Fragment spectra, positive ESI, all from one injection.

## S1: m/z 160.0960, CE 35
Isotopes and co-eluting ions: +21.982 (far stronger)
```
50.912	129
60.081	441 <C3H10N+>
73.944	116
78.988	121
85.029	200 <C4H5O2+>
90.956	112
93.009	119
102.055	115 <C4H8NO2+>
102.091	293 <C5H12NO+>
103.039	999 <C4H7O3+>
116.070	211 <C5H10NO2+>
```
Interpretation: Composition C7H14NO3+; not identified further. Eluted at 353 s.
Candidates, with the chance of each: C[N+](C)(C)CC(O)C(=O)C=O as [M]+ (in silico) 22% | 3-Dehydrocarnitine, C[N+](C)(C)CC(=O)CC(=O)O as [M+H]+ 3% | none of these 75%

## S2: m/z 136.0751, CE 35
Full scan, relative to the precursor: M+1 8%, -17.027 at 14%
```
91.054	699 <C7H7+>
118.065	35 <C8H8N+>
119.049	667 <C8H7O+>
136.075	999 <C8H10NO+ precursor>
```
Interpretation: Composition C8H10NO+; not identified further. Eluted at 359 s.

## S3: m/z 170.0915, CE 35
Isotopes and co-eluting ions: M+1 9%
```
96.068	136
97.076	52 <C5H9N2+>
109.076	277 <C6H9N2+>
124.087	999 <C6H10N3+>
126.102	88 <C6H12N3+>
170.092	631 <C7H12N3O2+ precursor>
```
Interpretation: 3-methylhistidine, C7H11N3O2, [M+H]+, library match (level 2). SMILES Cn1cncc1CC(N)C(=O)O Alternative with the same formula: N-Methylhistidine (CNC(Cc1c[nH]cn1)C(=O)O). Class: Carboxylic acids and derivatives. Eluted at 362 s.

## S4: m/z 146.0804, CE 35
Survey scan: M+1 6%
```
60.081	57 <C3H10N+>
87.044	193 <C4H7O2+>
100.076	999 <C5H10NO+>
128.070	66 <C6H10NO2+>
146.081	946 <C6H12NO3+ precursor>
```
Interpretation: Likely formula C6H11NO3 ([M+H]+, ion C6H12NO3+). Class: Carboxylic acids and derivatives. Eluted at 363 s.
Candidates for C6H11NO3 [M+H]+, with the chance of each: CN1CC(O)CC1C(=O)O 11% | O=C(O)C1CCC(O)CN1 3% | none of these 86%

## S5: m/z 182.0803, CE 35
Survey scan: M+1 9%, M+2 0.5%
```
91.054	40 <C7H7+>
119.049	217 <C8H7O+>
123.044	387 <C7H7O2+>
136.075	999 <C8H10NO+>
147.044	185 <C9H7O2+>
165.054	394 <C9H9O3+>
```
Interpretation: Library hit: Tyrosine; C9H11NO3; [M+H]+; NC(Cc1ccc(O)cc1)C(=O)O. Belongs to Organic acids and derivatives / Carboxylic acids and derivatives. Eluted at 369 s.

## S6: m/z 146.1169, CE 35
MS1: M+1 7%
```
60.081	151 <C3H10N+>
87.044	394 <C4H7O2+>
100.076	192 <C5H10NO+>
146.117	999 <C7H16NO2+ precursor>
```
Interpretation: Composition C7H16NO2+; not identified further. Eluted at 372 s.
Candidates for C7H16NO2 [M]+, with the chance of each: Acetylcholine, CC(=O)OCC[N+](C)(C)C 42% | Deoxycarnitine, C[N+](C)(C)CCCC(=O)O 13% | none of these 45%

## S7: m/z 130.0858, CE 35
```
84.045	41 <C4H6NO+>
84.081	999 <C5H10N+>
130.086	704 <C6H12NO2+ precursor>
```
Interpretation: Likely formula C6H11NO2 ([M+H]+, ion C6H12NO2+). Class: Carboxylic acids and derivatives. Eluted at 372 s.
Candidates for C6H11NO2 [M+H]+, with the chance of each: Pipecolic acid, O=C(O)C1CCCCN1 31% | none of these 69%

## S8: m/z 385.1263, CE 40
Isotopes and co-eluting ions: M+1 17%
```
88.022	256 <C3H6NS+>
134.027	751 <C4H8NO2S+ (*SCCC(N)C(=O)O)>
136.061	999 <C5H6N5+ protonated adenine>
```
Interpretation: [M+H]+ of C14H20N6O5S: S-adenosylhomocysteine, Nc1ncnc2c1ncn2C1OC(CSCCC(N)C(=O)O)C(O)C1O. Class: 5'-deoxyribonucleosides. Eluted at 372 s.
Candidates for C14H20N6O5S [M+H]+, with the chance of each: S-adenosylhomocysteine, Nc1ncnc2c1ncn2C1OC(CSCCC(N)C(=O)O)C(O)C1O 91% | none of these 9%

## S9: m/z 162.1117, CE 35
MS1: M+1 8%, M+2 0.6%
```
60.081	78 <C3H10N+>
85.029	34 <C4H5O2+>
102.091	37 <C5H12NO+>
103.039	187 <C4H7O3+>
162.112	999 <C7H16NO3+ precursor>
```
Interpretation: Composition C7H16NO3+; not identified further. Eluted at 375 s.

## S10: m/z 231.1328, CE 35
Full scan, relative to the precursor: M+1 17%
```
70.066	172 <C4H8N+>
116.070	999 <C5H10NO2+>
```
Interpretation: Composition C10H19N2O4+; not identified further. Class: Carboxylic acids and derivatives. Eluted at 375 s.

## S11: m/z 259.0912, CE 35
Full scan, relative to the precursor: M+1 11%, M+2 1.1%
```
81.045	120 <C4H5N2+>
127.050	999 <C5H7N2O2+>
```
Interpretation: Likely formula C10H14N2O6 ([M+H]+, ion C10H15N2O6+). Eluted at 384 s.
Candidates for C10H14N2O6 [M+H]+, with the chance of each: Imidazoleacetic acid riboside, O=C(O)Cc1cn(C2OC(CO)C(O)C2O)cn1 45% | none of these 55%

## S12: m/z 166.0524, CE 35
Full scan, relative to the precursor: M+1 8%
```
56.050	115 <C3H6N+>
74.024	999 <C2H4NO2+>
75.027	171
102.055	257 <C4H8NO2+ (*CCC(N)C(=O)O)>
118.086	85
120.081	258
124.047	122
124.087	115
149.026	251 <C5H9O3S+>
166.053	166 <C5H12NO3S+ precursor>
```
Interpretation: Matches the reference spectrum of Methionine sulfoxide. Formula C5H11NO3S, ion [M+H]+, structure CS(=O)CCC(N)C(=O)O. Class: Organic acids and derivatives / Carboxylic acids and derivatives. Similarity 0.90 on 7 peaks. Eluted at 385 s.

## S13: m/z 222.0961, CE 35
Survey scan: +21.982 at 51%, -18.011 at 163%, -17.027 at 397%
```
51.913	216
126.055	690 <C6H8NO2+>
138.055	999 <C7H8NO2+>
144.065	671 <C6H10NO3+>
```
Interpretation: Composition C8H16NO6+; not identified further. Class: Organooxygen compounds. Eluted at 391 s.
Candidates for C8H15NO6 [M+H]+, with the chance of each: N-acetylglucosamine, CC(=O)NC1C(O)OC(CO)C(O)C1O 11% | N-Acetyl-D-Mannosamine, CC(=O)NC(C=O)C(O)C(O)C(O)CO 9% | CC(=O)OC1C(CO)OC(O)C(N)C1O 4% | none of these 76%

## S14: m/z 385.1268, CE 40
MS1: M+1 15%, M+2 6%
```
88.022	232 <C3H6NS+>
134.027	753 <C4H8NO2S+ (*SCCC(N)C(=O)O)>
136.061	999 <C5H6N5+ protonated adenine>
```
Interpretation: [M+H]+ of C14H20N6O5S: S-adenosylhomocysteine, Nc1ncnc2c1ncn2C1OC(CSCCC(N)C(=O)O)C(O)C1O. Class: 5'-deoxyribonucleosides. Eluted at 394 s.
Candidates for C14H20N6O5S [M+H]+, with the chance of each: S-adenosylhomocysteine, Nc1ncnc2c1ncn2C1OC(CSCCC(N)C(=O)O)C(O)C1O 91% | none of these 9%

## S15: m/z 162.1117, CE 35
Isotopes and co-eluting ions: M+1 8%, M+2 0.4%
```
60.081	68 <C3H10N+>
85.029	24 <C4H5O2+>
102.091	45 <C5H12NO+>
103.039	169 <C4H7O3+>
162.112	999 <C7H16NO3+ precursor>
```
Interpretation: Composition C7H16NO3+; not identified further. Eluted at 397 s.

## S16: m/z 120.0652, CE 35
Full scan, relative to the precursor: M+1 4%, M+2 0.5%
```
56.050	106 <C3H6N+>
74.060	999 <C3H8NO+>
84.045	55 <C4H6NO+>
102.055	352 <C4H8NO2+>
120.065	96 <C4H10NO3+ precursor>
```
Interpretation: Likely formula C4H9NO3 ([M+H]+, ion C4H10NO3+). Class: Carboxylic acids and derivatives. Eluted at 397 s.
Candidates for C4H9NO3 [M+H]+, with the chance of each: threonine, CC(O)C(N)C(=O)O 16% | none of these 84%

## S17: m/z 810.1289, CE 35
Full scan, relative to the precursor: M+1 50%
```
60.952	264
136.061	609 <C5H6N5+>
148.944	287
159.059	603 <C6H11N2OS+>
175.057	293
194.228	287
303.137	999
347.970	287
618.045	352
795.376	327
```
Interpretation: Likely formula C23H38N7O17P3S ([M+H]+, ion C23H39N7O17P3S+). Eluted at 400 s.
Candidates for C23H38N7O17P3S [M+H]+, with the chance of each: Acetyl-CoA, CC(=O)SCCNC(=O)CCNC(=O)C(O)C(C)(C)COP(=O)(O)OP(=O)(O)OCC1OC(n2cnc3c(N)ncnc32)C(O)C1OP(=O)(O)O 19% | CC(=O)SCCNC(=O)CCNC(=O)C(O)C(C)(C)COP(=O)(O)OP(=O)(O)OCC1OC(n2cnc3c(N)ncnc32)C(OP(=O)(O)O)C1O 7% | CC(=O)OC(C(=O)NCCC(=O)NCCS)C(C)(C)COP(=O)(O)OP(=O)(O)OCC1OC(n2cnc3c(N)ncnc32)C(O)C1OP(=O)(O)O (in silico) 6% | CC(C)(COP(=O)(O)OP(=O)(O)OCC1OC(n2cnc3c(N)ncnc32)C(O)C1OP(=O)(O)O)C(O)C(=O)NCCC(=O)NCCSCC=O 3% | none of these 65%

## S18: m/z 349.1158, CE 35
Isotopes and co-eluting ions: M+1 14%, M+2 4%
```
76.022	84 <C2H6NS+>
84.045	273 <C4H6NO+>
130.050	447 <C5H8NO3+>
142.032	662 <C6H8NOS+>
153.065	56 <C7H9N2O2+>
154.049	51 <C7H8NO3+>
162.021	113 <C5H8NO3S+>
170.026	456 <C7H8NO2S+>
171.076	999 <C7H11N2O3+>
179.048	60 <C5H11N2O3S+>
199.053	105 <C8H11N2O2S+>
227.048	119 <C9H11N2O3S+>
245.058	195 <C9H13N2O4S+>
291.064	49 <C10H15N2O6S+>
```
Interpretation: Likely formula C12H20N4O6S ([M+H]+, ion C12H21N4O6S+). Class: Carboxylic acids and derivatives. Eluted at 400 s.

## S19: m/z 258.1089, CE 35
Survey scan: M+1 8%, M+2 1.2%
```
86.097	69 <C5H12N+>
104.107	999 <C5H14NO+>
124.999	124 <C2H6O4P+>
184.073	140 <C5H15NO4P+>
258.109	61 <C8H21NO6P+ precursor>
```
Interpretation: Neutral formula C8H20NO6P ([M+H]+); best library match Glycero-3-phosphocholine, SMILES C[N+](C)(C)CCOP(=O)([O-])OCC(O)CO. Class: Glycerophospholipids. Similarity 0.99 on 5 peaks. Eluted at 413 s.

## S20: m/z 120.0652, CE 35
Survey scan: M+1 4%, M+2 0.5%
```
56.050	189 <C3H6N+>
74.060	999 <C3H8NO+>
84.045	67 <C4H6NO+>
102.055	331 <C4H8NO2+>
120.065	105 <C4H10NO3+ precursor>
```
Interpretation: Likely formula C4H9NO3 ([M+H]+, ion C4H10NO3+). Class: Carboxylic acids and derivatives. Eluted at 422 s.
Candidates for C4H9NO3 [M+H]+, with the chance of each: threonine, CC(O)C(N)C(=O)O 16% | none of these 84%

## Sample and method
Organism: Mus musculus
Instrument: Thermo Q Exactive Orbitrap
Time: embryonic day 18
Treatment: 13C-glucose infusion of dam for 3 hours
Material: fetal brain
Genotype: wild type dam
Health: normal pregnancy (euglycemic)
Study: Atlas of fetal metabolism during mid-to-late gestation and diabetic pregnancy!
